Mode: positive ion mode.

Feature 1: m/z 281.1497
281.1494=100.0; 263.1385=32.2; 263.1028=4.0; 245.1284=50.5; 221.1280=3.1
The ion is C14H21N2O4+. RT 1.2 min.
Annotated peaks: 245.1284 C14H17N2O2+ (2 H2O lost) | 281.1494 C14H21N2O4+ (precursor)
Structure candidates for C14H20N2O4 [M+H]+, most likely first: NCCCC(NC(Cc1ccccc1)C(=O)O)C(=O)O, p=0.16 | 2,5-bis(propylamino)terephthalic acid, CCCNc1cc(C(=O)O)c(NCCC)cc1C(=O)O, p=0.09 | other, p=0.75

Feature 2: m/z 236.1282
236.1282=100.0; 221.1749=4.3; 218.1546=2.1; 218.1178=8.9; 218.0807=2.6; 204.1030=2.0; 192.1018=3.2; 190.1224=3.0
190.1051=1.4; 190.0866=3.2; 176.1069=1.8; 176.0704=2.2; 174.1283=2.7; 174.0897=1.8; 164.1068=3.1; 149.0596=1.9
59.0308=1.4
The ion is C13H18NO3+. RT 1.1 min.
Annotated peaks: 149.0596 C9H9O2+ (C4H9NO lost) | 164.1068 C10H14NO+ (C3H4O2 lost) | 174.1283 C12H16N+ (CH2O3 lost) | 176.0704 C10H10NO2+ (C3H8O lost) | 176.1069 C11H14NO+ (C2H4O2 lost) | 190.0866 C11H12NO2+ (C2H6O lost) | 190.1224 C12H16NO+ (CH2O2 lost) | 192.1018 C11H14NO2+ (C2H4O lost) | 204.1030 C12H14NO2+ (CH4O lost) | 218.1178 C13H16NO2+ (H2O lost) | 236.1282 C13H18NO3+ (precursor)

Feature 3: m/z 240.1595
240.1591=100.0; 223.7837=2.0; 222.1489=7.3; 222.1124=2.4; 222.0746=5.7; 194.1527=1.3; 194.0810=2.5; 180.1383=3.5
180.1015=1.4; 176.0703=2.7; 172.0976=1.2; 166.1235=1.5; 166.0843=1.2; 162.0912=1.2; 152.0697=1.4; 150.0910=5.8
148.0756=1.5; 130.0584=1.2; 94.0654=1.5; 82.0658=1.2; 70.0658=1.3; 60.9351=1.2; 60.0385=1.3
The ion is C13H22NO3+. RT 0.9 min.
Annotated peaks: 70.0658 C4H8N+ (C9H14O3 lost) | 82.0658 C5H8N+ (C8H14O3 lost) | 94.0654 C6H8N+ (C7H14O3 lost) | 150.0910 C9H12NO+ (C4H10O2 lost) | 162.0912 C10H12NO+ (C3H10O2 lost) | 166.1235 C10H16NO+ (C3H6O2 lost) | 172.0976 C8H14NO3+ (C5H8 lost) | 180.1015 C10H14NO2+ (C3H8O lost) | 180.1383 C11H18NO+ (C2H4O2 lost) | 222.1489 C13H20NO2+ (H2O lost) | 240.1591 C13H22NO3+ (precursor)

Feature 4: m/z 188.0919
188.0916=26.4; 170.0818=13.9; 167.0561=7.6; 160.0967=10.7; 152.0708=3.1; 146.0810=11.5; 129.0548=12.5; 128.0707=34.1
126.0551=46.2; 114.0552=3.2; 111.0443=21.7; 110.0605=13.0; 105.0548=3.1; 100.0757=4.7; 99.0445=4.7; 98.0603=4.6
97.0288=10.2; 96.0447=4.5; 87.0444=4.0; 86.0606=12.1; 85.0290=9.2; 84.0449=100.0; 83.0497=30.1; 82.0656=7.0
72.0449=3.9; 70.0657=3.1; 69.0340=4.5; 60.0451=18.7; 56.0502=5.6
The ion is C8H14NO4+. Class: Organooxygen compounds. RT 1.0 min.
Annotated peaks: 56.0502 C3H6N+ (C5H8O4 lost) | 60.0451 C2H6NO+ (C6H8O3 lost) | 69.0340 C4H5O+ (C4H9NO3 lost) | 82.0656 C5H8N+ (C3H6O4 lost) | 83.0497 C5H7O+ (C3H7NO3 lost) | 84.0449 C4H6NO+ (C4H8O3 lost) | 85.0290 C4H5O2+ (C4H9NO2 lost) | 86.0606 C4H8NO+ (C4H6O3 lost) | 87.0444 C4H7O2+ (C4H7NO2 lost) | 96.0447 C5H6NO+ (C3H8O3 lost) | 97.0288 C5H5O2+ (C3H9NO2 lost) | 98.0603 C5H8NO+ (C3H6O3 lost) | 99.0445 C5H7O2+ (C3H7NO2 lost) | 100.0757 C5H10NO+ (C3H4O3 lost) | 110.0605 C6H8NO+ (C2H6O3 lost) | 111.0443 C6H7O2+ (C2H7NO2 lost) | 126.0551 C6H8NO2+ (C2H6O2 lost) | 128.0707 C6H10NO2+ (C2H4O2 lost) | 129.0548 C6H9O3+ (C2H5NO lost) | 146.0810 C6H12NO3+ (C2H2O lost) | 160.0967 C7H14NO3+ (CO lost) | 170.0818 C8H12NO3+ (H2O lost) | 188.0916 C8H14NO4+ (precursor)

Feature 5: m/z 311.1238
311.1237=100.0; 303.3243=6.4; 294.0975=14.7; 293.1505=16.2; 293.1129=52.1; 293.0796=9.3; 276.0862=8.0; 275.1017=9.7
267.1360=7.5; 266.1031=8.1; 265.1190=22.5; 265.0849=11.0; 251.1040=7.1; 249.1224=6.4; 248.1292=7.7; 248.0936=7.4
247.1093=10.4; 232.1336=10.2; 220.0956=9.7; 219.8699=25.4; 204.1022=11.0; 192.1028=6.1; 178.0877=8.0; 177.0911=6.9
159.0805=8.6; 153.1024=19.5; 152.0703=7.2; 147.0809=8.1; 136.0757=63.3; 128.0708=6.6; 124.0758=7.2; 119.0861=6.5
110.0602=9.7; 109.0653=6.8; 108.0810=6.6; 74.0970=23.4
The ion is C14H19N2O6+. RT 1.2 min.
Annotated peaks: 74.0970 C4H12N+ | 108.0810 C7H10N+ | 109.0653 C7H9O+ | 110.0602 C6H8NO+ | 119.0861 C9H11+ (C5H8N2O6 lost) | 124.0758 C7H10NO+ (C7H9NO5 lost) | 128.0708 C6H10NO2+ (C8H9NO4 lost) | 136.0757 C8H10NO+ (C6H9NO5 lost) | 147.0809 C10H11O+ (C4H8N2O5 lost) | 152.0703 C8H10NO2+ (C6H9NO4 lost) | 153.1024 C8H13N2O+ (C6H6O5 lost) | 159.0805 C11H11O+ (C3H8N2O5 lost) | 177.0911 C11H13O2+ (C3H6N2O4 lost) | 178.0877 C10H12NO2+ (C4H7NO4 lost) | 192.1028 C11H14NO2+ (C3H5NO4 lost) | 204.1022 C12H14NO2+ (C2H5NO4 lost) | 247.1093 C13H15N2O3+ (CH2O2 + H2O lost) | 251.1040 C12H15N2O4+ (C2H4O2 lost) | 265.1190 C13H17N2O4+ (CH2O2 lost) | 266.1031 C13H16NO5+ (CH3NO lost) | 294.0975 C14H16NO6+ (NH3 lost) | 311.1237 C14H19N2O6+ (precursor)

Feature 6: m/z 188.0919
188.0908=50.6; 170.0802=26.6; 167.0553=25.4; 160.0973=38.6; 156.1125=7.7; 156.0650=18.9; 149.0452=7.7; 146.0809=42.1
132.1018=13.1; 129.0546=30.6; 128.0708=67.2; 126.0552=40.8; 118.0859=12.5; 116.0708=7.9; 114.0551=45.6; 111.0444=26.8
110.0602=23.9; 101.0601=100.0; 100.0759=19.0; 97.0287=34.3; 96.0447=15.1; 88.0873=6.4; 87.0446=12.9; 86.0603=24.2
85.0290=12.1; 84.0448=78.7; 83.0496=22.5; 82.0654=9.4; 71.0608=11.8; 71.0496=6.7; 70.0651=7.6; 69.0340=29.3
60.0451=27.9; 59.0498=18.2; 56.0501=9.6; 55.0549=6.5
The ion is C8H14NO4+. RT 1.1 min.
Annotated peaks: 55.0549 C4H7+ (C4H7NO4 lost) | 56.0501 C3H6N+ (C5H8O4 lost) | 59.0498 C3H7O+ (C5H7NO3 lost) | 60.0451 C2H6NO+ (C6H8O3 lost) | 69.0340 C4H5O+ (C4H9NO3 lost) | 70.0651 C4H8N+ (C4H6O4 lost) | 71.0496 C4H7O+ (C4H7NO3 lost) | 82.0654 C5H8N+ (C3H6O4 lost) | 83.0496 C5H7O+ (C3H7NO3 lost) | 84.0448 C4H6NO+ (C4H8O3 lost) | 85.0290 C4H5O2+ (C4H9NO2 lost) | 86.0603 C4H8NO+ (C4H6O3 lost) | 87.0446 C4H7O2+ (C4H7NO2 lost) | 96.0447 C5H6NO+ (C3H8O3 lost) | 97.0287 C5H5O2+ (C3H9NO2 lost) | 100.0759 C5H10NO+ (C3H4O3 lost) | 101.0601 C5H9O2+ (C3H5NO2 lost) | 110.0602 C6H8NO+ (C2H6O3 lost) | 111.0444 C6H7O2+ (C2H7NO2 lost) | 114.0551 C5H8NO2+ (C3H6O2 lost) | 116.0708 C5H10NO2+ (C3H4O2 lost) | 118.0859 C5H12NO2+ (C3H2O2 lost) | 126.0552 C6H8NO2+ (C2H6O2 lost) | 128.0708 C6H10NO2+ (C2H4O2 lost) | 129.0546 C6H9O3+ (C2H5NO lost) | 132.1018 C6H14NO2+ (C2O2 lost) | 146.0809 C6H12NO3+ (C2H2O lost) | 156.0650 C7H10NO3+ (CH4O lost) | 160.0973 C7H14NO3+ (CO lost) | 188.0908 C8H14NO4+ (precursor)

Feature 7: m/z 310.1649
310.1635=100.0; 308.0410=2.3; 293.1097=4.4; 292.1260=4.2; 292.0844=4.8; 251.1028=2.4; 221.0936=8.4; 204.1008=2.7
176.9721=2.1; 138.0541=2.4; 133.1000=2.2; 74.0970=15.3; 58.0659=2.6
No confident match or formula. RT 1.1 min.

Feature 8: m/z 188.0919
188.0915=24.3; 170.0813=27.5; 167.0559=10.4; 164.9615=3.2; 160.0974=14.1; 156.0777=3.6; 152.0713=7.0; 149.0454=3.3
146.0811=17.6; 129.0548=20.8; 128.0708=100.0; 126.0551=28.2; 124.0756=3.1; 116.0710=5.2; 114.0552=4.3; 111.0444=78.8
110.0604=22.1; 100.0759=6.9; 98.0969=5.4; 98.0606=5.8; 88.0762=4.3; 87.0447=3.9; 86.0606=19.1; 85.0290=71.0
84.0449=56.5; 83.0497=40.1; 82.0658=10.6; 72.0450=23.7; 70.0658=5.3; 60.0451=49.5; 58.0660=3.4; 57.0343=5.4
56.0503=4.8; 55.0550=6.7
The ion is C8H14NO4+. Class: Organooxygen compounds. RT 0.9 min.
Annotated peaks: 55.0550 C4H7+ (C4H7NO4 lost) | 56.0503 C3H6N+ (C5H8O4 lost) | 57.0343 C3H5O+ (C5H9NO3 lost) | 60.0451 C2H6NO+ (C6H8O3 lost) | 70.0658 C4H8N+ (C4H6O4 lost) | 72.0450 C3H6NO+ (C5H8O3 lost) | 82.0658 C5H8N+ (C3H6O4 lost) | 83.0497 C5H7O+ (C3H7NO3 lost) | 84.0449 C4H6NO+ (C4H8O3 lost) | 85.0290 C4H5O2+ (C4H9NO2 lost) | 86.0606 C4H8NO+ (C4H6O3 lost) | 88.0762 C4H10NO+ (C4H4O3 lost) | 98.0606 C5H8NO+ (C3H6O3 lost) | 98.0969 C6H12N+ (C2H2O4 lost) | 100.0759 C5H10NO+ (C3H4O3 lost) | 110.0604 C6H8NO+ (C2H6O3 lost) | 111.0444 C6H7O2+ (C2H7NO2 lost) | 114.0552 C5H8NO2+ (C3H6O2 lost) | 116.0710 C5H10NO2+ (C3H4O2 lost) | 126.0551 C6H8NO2+ (C2H6O2 lost) | 128.0708 C6H10NO2+ (C2H4O2 lost) | 129.0548 C6H9O3+ (C2H5NO lost) | 146.0811 C6H12NO3+ (C2H2O lost) | 152.0713 C8H10NO2+ (2 H2O lost) | 160.0974 C7H14NO3+ (CO lost) | 170.0813 C8H12NO3+ (H2O lost) | 188.0915 C8H14NO4+ (precursor)

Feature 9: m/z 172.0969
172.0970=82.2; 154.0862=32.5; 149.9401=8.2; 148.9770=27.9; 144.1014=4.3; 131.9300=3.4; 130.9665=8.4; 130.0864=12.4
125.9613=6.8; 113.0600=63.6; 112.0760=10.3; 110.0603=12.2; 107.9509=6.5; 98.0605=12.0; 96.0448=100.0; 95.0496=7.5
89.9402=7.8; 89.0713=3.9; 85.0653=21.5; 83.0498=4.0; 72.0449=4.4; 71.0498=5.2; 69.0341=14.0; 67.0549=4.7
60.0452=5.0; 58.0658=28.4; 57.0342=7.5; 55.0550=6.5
The ion is C8H14NO3+. RT 1.1 min.
Annotated peaks: 55.0550 C4H7+ (C4H7NO3 lost) | 57.0342 C3H5O+ (C5H9NO2 lost) | 58.0658 C3H8N+ (C5H6O3 lost) | 60.0452 C2H6NO+ (C6H8O2 lost) | 67.0549 C5H7+ (C3H7NO3 lost) | 69.0341 C4H5O+ (C4H9NO2 lost) | 71.0498 C4H7O+ (C4H7NO2 lost) | 72.0449 C3H6NO+ (C5H8O2 lost) | 85.0653 C5H9O+ (C3H5NO2 lost) | 95.0496 C6H7O+ (C2H7NO2 lost) | 96.0448 C5H6NO+ (C3H8O2 lost) | 98.0605 C5H8NO+ (C3H6O2 lost) | 110.0603 C6H8NO+ (C2H6O2 lost) | 112.0760 C6H10NO+ (C2H4O2 lost) | 113.0600 C6H9O2+ (C2H5NO lost) | 130.0864 C6H12NO2+ (C2H2O lost) | 144.1014 C7H14NO2+ (CO lost) | 154.0862 C8H12NO2+ (H2O lost) | 172.0970 C8H14NO3+ (precursor)

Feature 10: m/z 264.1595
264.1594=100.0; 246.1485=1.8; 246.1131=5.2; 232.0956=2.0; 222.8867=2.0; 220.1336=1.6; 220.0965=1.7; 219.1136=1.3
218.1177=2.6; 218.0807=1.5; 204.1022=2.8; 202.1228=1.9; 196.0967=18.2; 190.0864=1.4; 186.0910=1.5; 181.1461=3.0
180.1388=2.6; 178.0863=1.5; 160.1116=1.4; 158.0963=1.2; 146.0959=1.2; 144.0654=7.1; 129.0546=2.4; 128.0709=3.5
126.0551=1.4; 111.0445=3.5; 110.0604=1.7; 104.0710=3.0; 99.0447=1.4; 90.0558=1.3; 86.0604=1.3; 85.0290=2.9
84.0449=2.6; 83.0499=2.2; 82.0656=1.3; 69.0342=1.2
The ion is C15H22NO3+. RT 1.1 min.
Annotated peaks: 69.0342 C4H5O+ (C11H17NO2 lost) | 82.0656 C5H8N+ (C10H14O3 lost) | 83.0499 C5H7O+ (C10H15NO2 lost) | 84.0449 C4H6NO+ (C11H16O2 lost) | 85.0290 C4H5O2+ (C11H17NO lost) | 86.0604 C4H8NO+ (C11H14O2 lost) | 90.0558 C3H8NO2+ (C12H14O lost) | 99.0447 C5H7O2+ (C10H15NO lost) | 104.0710 C4H10NO2+ (C11H12O lost) | 110.0604 C6H8NO+ (C9H14O2 lost) | 111.0445 C6H7O2+ (C9H15NO lost) | 126.0551 C6H8NO2+ (C9H14O lost) | 128.0709 C6H10NO2+ (C9H12O lost) | 129.0546 C6H9O3+ (C9H13N lost) | 144.0654 C6H10NO3+ (C9H12 lost) | 158.0963 C11H12N+ (C4H10O3 lost) | 178.0863 C10H12NO2+ (C5H10O lost) | 180.1388 C11H18NO+ (C4H4O2 lost) | 186.0910 C12H12NO+ (C3H10O2 lost) | 190.0864 C11H12NO2+ (C4H10O lost) | 196.0967 C10H14NO3+ (C5H8 lost) | 202.1228 C13H16NO+ (C2H6O2 lost) | 204.1022 C12H14NO2+ (C3H8O lost) | 218.1177 C13H16NO2+ (C2H6O lost) | 220.1336 C13H18NO2+ (C2H4O lost) | 264.1594 C15H22NO3+ (precursor)

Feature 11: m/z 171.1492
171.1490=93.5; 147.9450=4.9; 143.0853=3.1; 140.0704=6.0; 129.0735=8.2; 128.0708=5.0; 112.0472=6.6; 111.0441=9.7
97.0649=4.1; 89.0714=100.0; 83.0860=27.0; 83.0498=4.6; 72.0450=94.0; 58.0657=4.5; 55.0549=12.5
Likely formula C9H18N2O ([M+H]+, ion C9H19N2O+). RT 1.2 min.
Annotated peaks: 55.0549 C4H7+ (C5H12N2O lost) | 58.0657 C3H8N+ (C6H11NO lost) | 72.0450 C3H6NO+ (C6H13N lost) | 83.0498 C5H7O+ (C4H12N2 lost) | 83.0860 C6H11+ (C3H8N2O lost) | 89.0714 C3H9N2O+ (C6H10 lost) | 97.0649 C6H9O+ (C3H10N2 lost) | 171.1490 C9H19N2O+ (precursor)
Structure candidates for C9H18N2O [M+H]+, most likely first: 3-Cyclohexyl-1,1-dimethylurea, CN(C)C(=O)NC1CCCCC1, p=0.43 | other, p=0.57

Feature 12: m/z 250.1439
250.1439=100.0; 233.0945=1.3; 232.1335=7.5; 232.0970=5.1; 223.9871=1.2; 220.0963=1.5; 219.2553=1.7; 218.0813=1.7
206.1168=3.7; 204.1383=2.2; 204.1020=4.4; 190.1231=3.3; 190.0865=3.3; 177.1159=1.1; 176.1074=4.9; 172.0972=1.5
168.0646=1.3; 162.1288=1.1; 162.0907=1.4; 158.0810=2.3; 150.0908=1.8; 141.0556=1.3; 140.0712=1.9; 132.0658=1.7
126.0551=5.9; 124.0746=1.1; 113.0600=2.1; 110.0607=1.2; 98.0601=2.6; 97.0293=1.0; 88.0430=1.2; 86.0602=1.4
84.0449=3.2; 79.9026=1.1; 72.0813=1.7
The ion is C14H20NO3+. RT 1.2 min.
Annotated peaks: 72.0813 C4H10N+ (C10H10O3 lost) | 84.0449 C4H6NO+ (C10H14O2 lost) | 86.0602 C4H8NO+ (C10H12O2 lost) | 97.0293 C5H5O2+ (C9H15NO lost) | 98.0601 C5H8NO+ (C9H12O2 lost) | 110.0607 C6H8NO+ (C8H12O2 lost) | 113.0600 C6H9O2+ (C8H11NO lost) | 126.0551 C6H8NO2+ (C8H12O lost) | 132.0658 C5H10NO3+ (C9H10 lost) | 140.0712 C7H10NO2+ (C7H10O lost) | 141.0556 C7H9O3+ (C7H11N lost) | 158.0810 C7H12NO3+ (C7H8 lost) | 162.1288 C11H16N+ (C3H4O3 lost) | 172.0972 C8H14NO3+ (C6H6 lost) | 176.1074 C11H14NO+ (C3H6O2 lost) | 177.1159 C11H15NO+• | 190.0865 C11H12NO2+ (C3H8O lost) | 190.1231 C12H16NO+ (C2H4O2 lost) | 204.1020 C12H14NO2+ (C2H6O lost) | 204.1383 C13H18NO+ (CH2O2 lost) | 232.1335 C14H18NO2+ (H2O lost) | 250.1439 C14H20NO3+ (precursor)

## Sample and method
Source given for the study: environmental samples
Acquired on: Q Exactive
Preparation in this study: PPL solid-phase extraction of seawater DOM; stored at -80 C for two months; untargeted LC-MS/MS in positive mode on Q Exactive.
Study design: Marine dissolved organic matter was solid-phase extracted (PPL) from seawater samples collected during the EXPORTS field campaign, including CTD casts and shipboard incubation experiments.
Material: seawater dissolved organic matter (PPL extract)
Method: LC-MS/MS positive mode, Q Exactive
Setting: CTD cast seawater
Project: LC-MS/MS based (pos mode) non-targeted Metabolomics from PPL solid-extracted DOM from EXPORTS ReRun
